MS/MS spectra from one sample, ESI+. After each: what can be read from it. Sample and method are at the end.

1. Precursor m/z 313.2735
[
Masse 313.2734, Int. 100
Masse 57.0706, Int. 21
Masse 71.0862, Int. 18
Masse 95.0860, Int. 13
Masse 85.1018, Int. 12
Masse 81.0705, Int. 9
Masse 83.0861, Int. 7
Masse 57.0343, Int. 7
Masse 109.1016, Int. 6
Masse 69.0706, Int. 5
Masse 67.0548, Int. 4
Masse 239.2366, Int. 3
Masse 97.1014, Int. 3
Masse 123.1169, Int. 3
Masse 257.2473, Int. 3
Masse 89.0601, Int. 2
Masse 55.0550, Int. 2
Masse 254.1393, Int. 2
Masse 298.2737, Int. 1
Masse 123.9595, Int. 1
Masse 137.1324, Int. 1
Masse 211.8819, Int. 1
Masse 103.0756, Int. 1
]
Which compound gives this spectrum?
[M+H-H2O]+ of MG 16:0, C19H38O4. Eluted at 14.2 min.
Peaks:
  55.0550: C4H7+
  57.0343: C3H5O+
  57.0706: C4H9+
  67.0548: C5H7+
  69.0706: C5H9+
  71.0862: C5H11+
  81.0705: C6H9+
  83.0861: C6H11+
  85.1018: C6H13+
  95.0860: C7H11+
  97.1014: C7H13+
  103.0756: C5H11O2+
  109.1016: C8H13+
  123.1169: C9H15+
  137.1324: C10H17+
  239.2366: C16H31O+
  257.2473: C16H33O2+
  313.2734: C19H37O3+ precursor

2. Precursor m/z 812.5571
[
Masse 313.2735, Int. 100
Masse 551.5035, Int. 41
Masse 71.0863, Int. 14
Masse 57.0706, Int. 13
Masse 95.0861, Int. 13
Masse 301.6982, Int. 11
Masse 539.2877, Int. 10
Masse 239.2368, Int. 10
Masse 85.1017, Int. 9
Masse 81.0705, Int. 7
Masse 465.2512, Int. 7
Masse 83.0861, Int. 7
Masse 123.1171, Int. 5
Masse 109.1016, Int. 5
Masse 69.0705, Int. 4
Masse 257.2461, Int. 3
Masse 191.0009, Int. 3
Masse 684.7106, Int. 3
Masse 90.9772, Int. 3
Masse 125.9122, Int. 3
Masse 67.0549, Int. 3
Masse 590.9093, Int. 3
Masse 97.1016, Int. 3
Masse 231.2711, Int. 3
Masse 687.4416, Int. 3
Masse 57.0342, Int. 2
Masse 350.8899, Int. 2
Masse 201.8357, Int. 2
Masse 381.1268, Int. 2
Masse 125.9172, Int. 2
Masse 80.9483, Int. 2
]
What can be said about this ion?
Head-group and chain ions give sulfoquinovosyldiacylglycerol: SQDG 16:0_16:0, C41H78O12S, [M+NH4]+. Eluted at 14.2 min.
Peaks:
  57.0706: C4H9+
  71.0863: C5H11+
  81.0705: C6H9+
  83.0861: C6H11+
  85.1017: C6H13+
  95.0861: C7H11+
  109.1016: C8H13+
  123.1171: C9H15+
  239.2368: C16H31O+
  313.2735: C19H37O3+
  465.2512: C22H41O8S+
  551.5035: C35H67O4+

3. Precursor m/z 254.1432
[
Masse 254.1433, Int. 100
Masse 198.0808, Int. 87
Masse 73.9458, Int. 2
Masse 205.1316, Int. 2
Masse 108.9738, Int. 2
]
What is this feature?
Best structure, with high confidence: Irgarol, CSc1nc(NC2CC2)nc(NC(C)(C)C)n1 (C11H19N5S, [M+H]+). Likely class: Triazines. Eluted at 14.6 min.
Candidates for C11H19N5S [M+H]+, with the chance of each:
  94% Irgarol, CSc1nc(NC2CC2)nc(NC(C)(C)C)n1
  6% something else
Peaks:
  198.0808: C7H12N5S+ from *Nc1nc(NC2CC2)nc(SC)n1
  254.1433: C11H20N5S+ precursor

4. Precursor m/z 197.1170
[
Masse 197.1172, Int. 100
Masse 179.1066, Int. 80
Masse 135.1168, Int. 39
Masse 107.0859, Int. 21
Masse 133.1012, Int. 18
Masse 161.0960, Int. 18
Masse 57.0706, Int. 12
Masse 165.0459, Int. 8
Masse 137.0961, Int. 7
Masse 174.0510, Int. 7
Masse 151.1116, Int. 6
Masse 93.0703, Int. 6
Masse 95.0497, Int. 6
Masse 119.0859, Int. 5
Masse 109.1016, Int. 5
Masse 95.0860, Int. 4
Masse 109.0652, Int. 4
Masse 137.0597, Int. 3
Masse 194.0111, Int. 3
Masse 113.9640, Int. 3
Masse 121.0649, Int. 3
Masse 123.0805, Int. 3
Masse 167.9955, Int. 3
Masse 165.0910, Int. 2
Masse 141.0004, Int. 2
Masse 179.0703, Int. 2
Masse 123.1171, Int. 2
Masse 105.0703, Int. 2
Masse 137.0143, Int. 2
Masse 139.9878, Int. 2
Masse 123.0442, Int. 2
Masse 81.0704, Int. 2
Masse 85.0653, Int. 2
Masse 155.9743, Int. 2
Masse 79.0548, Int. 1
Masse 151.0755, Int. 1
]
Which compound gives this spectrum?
[M+H]+ of Loliolide (C11H16O3); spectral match. CC1(C)CC(O)CC2(C)OC(=O)C=C12. Compound class: Organoheterocyclic compounds > Benzofurans. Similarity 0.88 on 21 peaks. Eluted at 14.8 min.
Peaks:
  79.0548: C6H7+
  81.0704: C6H9+
  93.0703: C7H9+
  95.0497: C6H7O+
  95.0860: C7H11+
  105.0703: C8H9+
  107.0859: C8H11+
  109.0652: C7H9O+
  109.1016: C8H13+
  119.0859: C9H11+
  121.0649: C8H9O+
  123.0442: C7H7O2+
  123.0805: C8H11O+
  123.1171: C9H15+
  133.1012: C10H13+
  135.1168: C10H15+
  137.0597: C8H9O2+
  137.0961: C9H13O+
  151.0755: C9H11O2+
  151.1116: C10H15O+
  161.0960: C11H13O+
  179.1066: C11H15O2+
  197.1172: C11H17O3+ precursor

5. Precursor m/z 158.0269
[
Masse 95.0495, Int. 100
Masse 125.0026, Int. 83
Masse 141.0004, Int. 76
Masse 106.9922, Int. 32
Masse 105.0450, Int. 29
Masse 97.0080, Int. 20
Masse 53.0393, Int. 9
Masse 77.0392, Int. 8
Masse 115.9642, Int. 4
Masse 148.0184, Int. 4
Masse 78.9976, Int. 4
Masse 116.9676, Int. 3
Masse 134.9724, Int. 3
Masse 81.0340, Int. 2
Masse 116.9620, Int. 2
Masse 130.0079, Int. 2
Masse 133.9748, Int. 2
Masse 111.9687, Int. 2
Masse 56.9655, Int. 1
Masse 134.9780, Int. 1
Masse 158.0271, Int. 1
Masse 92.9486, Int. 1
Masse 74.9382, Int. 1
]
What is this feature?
Composition C6H8NO2S+; not identified further. Likely class: Benzene and substituted derivatives. Eluted at 14.8 min.
Peaks:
  53.0393: C4H5+
  77.0392: C6H5+
  95.0495: C6H7O+
  141.0004: C6H5O2S+
  158.0271: C6H8NO2S+ precursor

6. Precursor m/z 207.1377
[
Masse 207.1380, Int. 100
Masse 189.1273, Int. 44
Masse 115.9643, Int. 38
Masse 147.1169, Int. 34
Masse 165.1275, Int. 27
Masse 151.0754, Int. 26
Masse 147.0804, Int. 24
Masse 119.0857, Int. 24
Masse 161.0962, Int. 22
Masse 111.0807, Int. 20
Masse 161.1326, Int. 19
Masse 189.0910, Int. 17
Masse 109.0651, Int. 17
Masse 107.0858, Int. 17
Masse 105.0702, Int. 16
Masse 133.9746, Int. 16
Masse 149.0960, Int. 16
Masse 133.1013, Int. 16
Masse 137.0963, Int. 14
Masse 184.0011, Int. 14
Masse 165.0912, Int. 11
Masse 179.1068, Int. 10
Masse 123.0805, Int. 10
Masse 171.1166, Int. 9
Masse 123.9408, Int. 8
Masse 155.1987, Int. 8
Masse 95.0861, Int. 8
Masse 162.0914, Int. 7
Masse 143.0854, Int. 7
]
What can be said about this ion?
Composition C13H19O2+; not identified further. Eluted at 14.9 min.
Peaks:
  95.0861: C7H11+
  105.0702: C8H9+
  107.0858: C8H11+
  109.0651: C7H9O+
  111.0807: C7H11O+
  119.0857: C9H11+
  123.0805: C8H11O+
  133.1013: C10H13+
  137.0963: C9H13O+
  143.0854: C11H11+
  147.0804: C10H11O+
  147.1169: C11H15+
  149.0960: C10H13O+
  151.0754: C9H11O2+
  161.0962: C11H13O+
  161.1326: C12H17+
  165.0912: C10H13O2+
  165.1275: C11H17O+
  171.1166: C13H15+
  179.1068: C11H15O2+
  189.1273: C13H17O+
  207.1380: C13H19O2+ precursor

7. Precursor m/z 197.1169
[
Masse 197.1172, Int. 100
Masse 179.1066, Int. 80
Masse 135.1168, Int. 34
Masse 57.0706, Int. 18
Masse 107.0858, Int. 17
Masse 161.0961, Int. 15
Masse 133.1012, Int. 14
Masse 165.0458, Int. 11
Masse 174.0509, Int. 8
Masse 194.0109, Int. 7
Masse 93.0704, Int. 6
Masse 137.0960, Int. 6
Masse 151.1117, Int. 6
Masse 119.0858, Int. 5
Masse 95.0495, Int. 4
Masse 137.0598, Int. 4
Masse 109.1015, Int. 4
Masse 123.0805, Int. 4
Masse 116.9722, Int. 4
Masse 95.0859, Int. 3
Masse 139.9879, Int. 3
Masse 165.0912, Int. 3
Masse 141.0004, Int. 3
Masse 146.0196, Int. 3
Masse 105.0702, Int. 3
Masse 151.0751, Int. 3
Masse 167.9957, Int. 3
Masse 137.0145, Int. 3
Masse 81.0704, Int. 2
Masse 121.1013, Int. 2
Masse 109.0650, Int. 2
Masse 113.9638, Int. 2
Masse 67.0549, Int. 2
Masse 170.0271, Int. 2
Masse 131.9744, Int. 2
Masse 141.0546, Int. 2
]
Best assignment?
C11H16O3, [M+H]+: Loliolide or an isomer (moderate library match). CC1(C)CC(O)CC2(C)OC(=O)C=C12. Belongs to Organoheterocyclic compounds > Benzofurans. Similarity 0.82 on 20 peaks. Eluted at 14.9 min.
Peaks:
  81.0704: C6H9+
  93.0704: C7H9+
  95.0495: C6H7O+
  95.0859: C7H11+
  105.0702: C8H9+
  107.0858: C8H11+
  109.0650: C7H9O+
  109.1015: C8H13+
  119.0858: C9H11+
  123.0805: C8H11O+
  133.1012: C10H13+
  135.1168: C10H15+
  137.0598: C8H9O2+
  137.0960: C9H13O+
  151.0751: C9H11O2+
  151.1117: C10H15O+
  161.0961: C11H13O+
  179.1066: C11H15O2+
  197.1172: C11H17O3+ precursor

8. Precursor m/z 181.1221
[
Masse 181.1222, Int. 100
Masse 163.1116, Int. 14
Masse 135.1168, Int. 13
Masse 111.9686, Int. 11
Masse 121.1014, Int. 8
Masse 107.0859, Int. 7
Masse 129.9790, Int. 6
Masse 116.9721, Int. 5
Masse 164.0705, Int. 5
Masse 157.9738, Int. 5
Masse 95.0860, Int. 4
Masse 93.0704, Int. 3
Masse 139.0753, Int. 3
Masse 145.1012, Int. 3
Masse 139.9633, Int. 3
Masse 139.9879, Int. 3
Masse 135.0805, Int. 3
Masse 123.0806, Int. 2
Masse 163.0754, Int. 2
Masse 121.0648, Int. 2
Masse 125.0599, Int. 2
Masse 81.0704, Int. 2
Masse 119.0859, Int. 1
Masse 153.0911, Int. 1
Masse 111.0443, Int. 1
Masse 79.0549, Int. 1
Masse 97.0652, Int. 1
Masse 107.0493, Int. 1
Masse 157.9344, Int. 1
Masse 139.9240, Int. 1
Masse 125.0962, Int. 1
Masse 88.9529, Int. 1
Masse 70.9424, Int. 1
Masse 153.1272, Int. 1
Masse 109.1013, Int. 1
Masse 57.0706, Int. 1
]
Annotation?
Composition C11H17O2+; not identified further. Eluted at 14.9 min.
Candidates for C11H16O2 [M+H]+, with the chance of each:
  35% Dihydroactinidiolide, CC1(C)CCCC2(C)OC(=O)C=C12
  65% something else
Peaks:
  57.0706: C4H9+
  79.0549: C6H7+
  81.0704: C6H9+
  93.0704: C7H9+
  95.0860: C7H11+
  97.0652: C6H9O+
  107.0493: C7H7O+
  107.0859: C8H11+
  109.1013: C8H13+
  111.0443: C6H7O2+
  119.0859: C9H11+
  121.0648: C8H9O+
  121.1014: C9H13+
  123.0806: C8H11O+
  125.0599: C7H9O2+
  125.0962: C8H13O+
  135.0805: C9H11O+
  135.1168: C10H15+
  139.0753: C8H11O2+
  145.1012: C11H13+
  153.0911: C9H13O2+
  153.1272: C10H17O+
  163.1116: C11H15O+
  181.1222: C11H17O2+ precursor

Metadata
Species named by the depositors: Synechococcus and Environmental
MS platform: Q-Exactive HF
Preparation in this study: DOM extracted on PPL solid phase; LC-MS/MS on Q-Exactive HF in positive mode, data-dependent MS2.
Method: Q-Exactive HF, positive mode, MS2
Project: InterLab DOM Comparison Lab 8 - Raw and mzML files
